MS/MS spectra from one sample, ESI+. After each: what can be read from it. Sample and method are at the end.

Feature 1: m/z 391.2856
Masse 147.1173 Int. 43 "C11H15+" / Masse 149.0237 Int. 999 "C8H5O3+" / Masse 161.1325 Int. 38 / Masse 167.0345 Int. 95 "C8H7O4+" / Masse 213.1650 Int. 31 / Masse 215.1799 Int. 108 "C16H23+"
Masse 309.2579 Int. 92 "C23H33+ (loss of CH6O4)" / Masse 327.2686 Int. 222 "C23H35O+ (loss of CH2O2 + H2O)" / Masse 337.2528 Int. 68 "C24H33O+ (loss of 3 H2O)" / Masse 355.2640 Int. 166 "C24H35O2+ (loss of 2 H2O)" / Masse 373.2745 Int. 106 "C24H37O3+ (loss of H2O)"
Annotation?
Ion C24H39O4+, likely [M+H]+ of C24H38O4; structure open. Estimated probability 0.84. Retention time: 4.7 min.
Structure candidates, most likely first: 12-Ketolithocholic acid, CC(CCC(=O)O)C1CCC2C3CCC4CC(O)CCC4(C)C3CC(=O)C12C as [M+H]+ 30%; 7alpha-hydroxy-3-oxo-5beta-cholan-24-oate, CC(CCC(=O)O)C1CCC2C3C(O)CC4CC(=O)CCC4(C)C3CCC12C as [M+H]+ 15%; 7beta-Hydroxy-12-oxo-5beta-cholan-24-oic Acid, CC(CCC(=O)O)C1CCC2C3C(O)CC4CCCCC4(C)C3CC(=O)C12C as [M+H]+ 8%; cholic acid, CC(CCC(=O)O)C1CCC2C3C(O)CC4CC(O)CCC4(C)C3CC(O)C12C as [M+H-H2O]+ 4%; not listed 43%

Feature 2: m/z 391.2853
Masse 81.0701 Int. 40 / Masse 95.0856 Int. 34 / Masse 105.0699 Int. 113 "C8H9+" / Masse 107.0858 Int. 33 / Masse 109.1013 Int. 37 / Masse 131.0859 Int. 55 "C10H11+"
Masse 133.1013 Int. 90 "C10H13+" / Masse 135.1169 Int. 46 "C10H15+" / Masse 145.1019 Int. 60 "C11H13+" / Masse 147.1169 Int. 47 "C11H15+" / Masse 149.0236 Int. 999 "C8H5O3+" / Masse 159.1170 Int. 282 "C12H15+"
Masse 161.1326 Int. 64 "C12H17+" / Masse 167.0344 Int. 81 "C8H7O4+" / Masse 173.1332 Int. 68 "C13H17+" / Masse 199.1475 Int. 54 "C15H19+" / Masse 213.1644 Int. 53 "C16H21+" / Masse 319.2426 Int. 53 "C24H31+ (loss of H8O4)"
Masse 337.2526 Int. 134 "C24H33O+ (loss of 3 H2O)" / Masse 355.2635 Int. 673 "C24H35O2+ (loss of 2 H2O)" / Masse 373.2740 Int. 372 "C24H37O3+ (loss of H2O)" / Masse 391.2852 Int. 67 "C24H39O4+ (precursor)"
What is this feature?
Composition C24H39O4+; not identified further. Estimated probability 1.00. Retention time: 4.9 min.

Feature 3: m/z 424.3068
Masse 90.9771 Int. 65 / Masse 143.0858 Int. 31 / Masse 145.1018 Int. 60 "C11H13+" / Masse 147.1174 Int. 40 / Masse 157.1016 Int. 40 "C12H13+" / Masse 159.1178 Int. 42 "C12H15+"
Masse 185.1326 Int. 36 / Masse 197.1335 Int. 57 "C15H17+" / Masse 199.1487 Int. 39 / Masse 211.1490 Int. 57 "C16H19+" / Masse 220.9361 Int. 55 / Masse 227.1437 Int. 40 "C16H19O+"
Masse 245.1548 Int. 65 / Masse 252.1883 Int. 33 / Masse 271.1714 Int. 50 / Masse 288.9225 Int. 32 / Masse 317.2267 Int. 33 / Masse 335.2377 Int. 162 "C24H31O+ (loss of H11NO4)"
Masse 353.2479 Int. 804 "C24H33O2+ (loss of H9NO3)" / Masse 371.2585 Int. 999 "C24H35O3+ (loss of 2 H2O + NH3)" / Masse 389.2693 Int. 161 "C24H37O4+ (loss of H2O + NH3)" / Masse 424.3064 Int. 54 "C24H42NO5+ (precursor)"
Identity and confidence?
Composition C24H42NO5+; not identified further. Class: Steroids and steroid derivatives. Estimated probability 1.00. Retention time: 4.2 min.

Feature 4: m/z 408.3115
Masse 81.0702 Int. 36 "C6H9+" / Masse 107.0857 Int. 39 "C8H11+" / Masse 109.1014 Int. 38 "C8H13+" / Masse 145.1014 Int. 309 "C11H13+" / Masse 147.1171 Int. 49 "C11H15+" / Masse 149.1328 Int. 107 "C11H17+"
Masse 159.1171 Int. 43 "C12H15+" / Masse 161.1327 Int. 36 "C12H17+" / Masse 199.1484 Int. 69 "C15H19+" / Masse 201.1640 Int. 60 "C15H21+" / Masse 213.1640 Int. 66 "C16H21+" / Masse 215.1797 Int. 94 "C16H23+"
Masse 227.1797 Int. 49 / Masse 245.1540 Int. 58 / Masse 255.1749 Int. 41 / Masse 309.2581 Int. 999 "C23H33+ (loss of CH9NO4)" / Masse 319.2426 Int. 88 / Masse 327.2686 Int. 36
Masse 337.2530 Int. 252 "C24H33O+ (loss of H9NO3)" / Masse 355.2638 Int. 749 "C24H35O2+ (loss of 2 H2O + NH3)" / Masse 373.2743 Int. 677 "C24H37O3+ (loss of H2O + NH3)" / Masse 391.2847 Int. 186 "C24H39O4+ (loss of NH3)"
Annotation?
Level 3: C24H38O4 | [M+NH4]+ | 12-Ketolithocholic acid or isomer | C1CC(O)CC2CCC3C(CC(=O)C4(C)C(C(C)CCC(=O)O)CCC34)C12C. Retention time: 5.0 min.

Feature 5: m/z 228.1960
Masse 81.0702 Int. 415 "C6H9+" / Masse 83.0858 Int. 343 "C6H11+" / Masse 93.0700 Int. 128 "C7H9+" / Masse 95.0857 Int. 999 "C7H11+" / Masse 97.0649 Int. 87 "C6H9O+" / Masse 97.1013 Int. 303 "C7H13+"
Masse 107.0857 Int. 87 "C8H11+" / Masse 109.1014 Int. 611 "C8H13+" / Masse 111.0806 Int. 130 "C7H11O+" / Masse 119.0859 Int. 194 "C9H11+" / Masse 123.1171 Int. 80 "C9H15+" / Masse 133.1013 Int. 235 "C10H13+ (loss of C3H13NO2)"
Masse 137.0964 Int. 81 / Masse 147.1174 Int. 132 "C11H15+ (loss of C2H11NO2)" / Masse 149.1326 Int. 78 "C11H17+ (loss of C2H9NO2)" / Masse 151.1485 Int. 134 "C11H19+ (loss of C2H7NO2)" / Masse 175.1483 Int. 854 "C13H19+ (loss of 2 H2O + NH3)" / Masse 184.0999 Int. 96
Masse 185.1034 Int. 331 / Masse 193.1589 Int. 313 "C13H21O+ (loss of H2O + NH3)" / Masse 211.1700 Int. 133 "C13H23O2+ (loss of NH3)" / Masse 228.1961 Int. 159 "C13H26NO2+ (precursor)"
Which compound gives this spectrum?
Composition C13H26NO2+; not identified further. Estimated probability 1.00. Retention time: 4.1 min.

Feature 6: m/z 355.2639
Masse 81.0701 Int. 120 "C6H9+" / Masse 95.0856 Int. 80 "C7H11+" / Masse 105.0699 Int. 95 "C8H9+" / Masse 107.0858 Int. 73 "C8H11+" / Masse 109.1015 Int. 70 "C8H13+" / Masse 119.0859 Int. 79 "C9H11+"
Masse 121.1015 Int. 81 "C9H13+" / Masse 133.1011 Int. 98 "C10H13+" / Masse 135.1171 Int. 65 "C10H15+" / Masse 145.1014 Int. 95 "C11H13+" / Masse 147.1173 Int. 108 "C11H15+" / Masse 159.1170 Int. 212 "C12H15+"
Masse 160.0795 Int. 58 / Masse 161.1329 Int. 89 "C12H17+" / Masse 173.1330 Int. 67 "C13H17+" / Masse 194.0647 Int. 59 / Masse 199.1490 Int. 69 "C15H19+" / Masse 213.1638 Int. 81 "C16H21+"
Masse 241.1961 Int. 68 "C18H25+" / Masse 337.1779 Int. 146 / Masse 337.2532 Int. 118 "C24H33O+ (loss of H2O)" / Masse 355.2642 Int. 999 "C24H35O2+ (precursor)"
Annotation?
Composition C24H35O2+; not identified further. Class: Steroids and steroid derivatives. May be an in-source fragment. Estimated probability 1.00. Retention time: 4.1 min.

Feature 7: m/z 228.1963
Masse 81.0702 Int. 399 "C6H9+" / Masse 83.0858 Int. 393 "C6H11+" / Masse 93.0700 Int. 128 "C7H9+" / Masse 95.0857 Int. 999 "C7H11+" / Masse 97.0650 Int. 106 "C6H9O+" / Masse 97.1014 Int. 307 "C7H13+"
Masse 107.0859 Int. 79 "C8H11+" / Masse 109.1014 Int. 696 "C8H13+" / Masse 111.0806 Int. 102 "C7H11O+" / Masse 119.0857 Int. 212 "C9H11+" / Masse 121.1016 Int. 78 "C9H13+" / Masse 123.1166 Int. 82 "C9H15+"
Masse 133.1014 Int. 243 "C10H13+ (loss of C3H13NO2)" / Masse 137.0963 Int. 84 / Masse 147.1171 Int. 145 "C11H15+ (loss of C2H11NO2)" / Masse 149.1332 Int. 86 "C11H17+ (loss of C2H9NO2)" / Masse 151.1483 Int. 130 "C11H19+ (loss of C2H7NO2)" / Masse 175.1484 Int. 855 "C13H19+ (loss of 2 H2O + NH3)"
Masse 185.1033 Int. 202 / Masse 193.1590 Int. 336 "C13H21O+ (loss of H2O + NH3)" / Masse 211.1697 Int. 107 "C13H23O2+ (loss of NH3)" / Masse 228.1965 Int. 179 "C13H26NO2+ (precursor)"
Identity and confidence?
Composition C13H26NO2+; not identified further. Estimated probability 1.00. Retention time: 4.2 min.

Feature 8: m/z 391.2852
Masse 145.1015 Int. 173 "C11H13+" / Masse 147.1170 Int. 32 "C11H15+" / Masse 149.0236 Int. 999 "C8H5O3+" / Masse 149.1327 Int. 56 "C11H17+" / Masse 167.0343 Int. 108 "C8H7O4+" / Masse 199.1483 Int. 49 "C15H19+"
Masse 215.1801 Int. 41 "C16H23+" / Masse 309.2583 Int. 353 "C23H33+ (loss of CH6O4)" / Masse 337.2534 Int. 96 "C24H33O+ (loss of 3 H2O)" / Masse 355.2638 Int. 233 "C24H35O2+ (loss of 2 H2O)" / Masse 373.2764 Int. 67
Annotation?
Formula C24H38O4, ion [M+H]+. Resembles 12-Ketolithocholic acid (CC(CCC(=O)O)C1CCC2C3CCC4CC(O)CCC4(C)C3CC(=O)C12C) but not peak for peak; possibly an isomer. Possibly an in-source product of scan 4. Retention time: 5.0 min.

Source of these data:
Organism or sample type: Mus musculus
Acquired on: Q Exactive
Study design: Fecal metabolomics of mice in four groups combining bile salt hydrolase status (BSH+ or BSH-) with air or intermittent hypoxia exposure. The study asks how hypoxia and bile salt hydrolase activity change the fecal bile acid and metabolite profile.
Sample metadata: material: feces
Study: IHCair BSH mouse fecal QE
Accession: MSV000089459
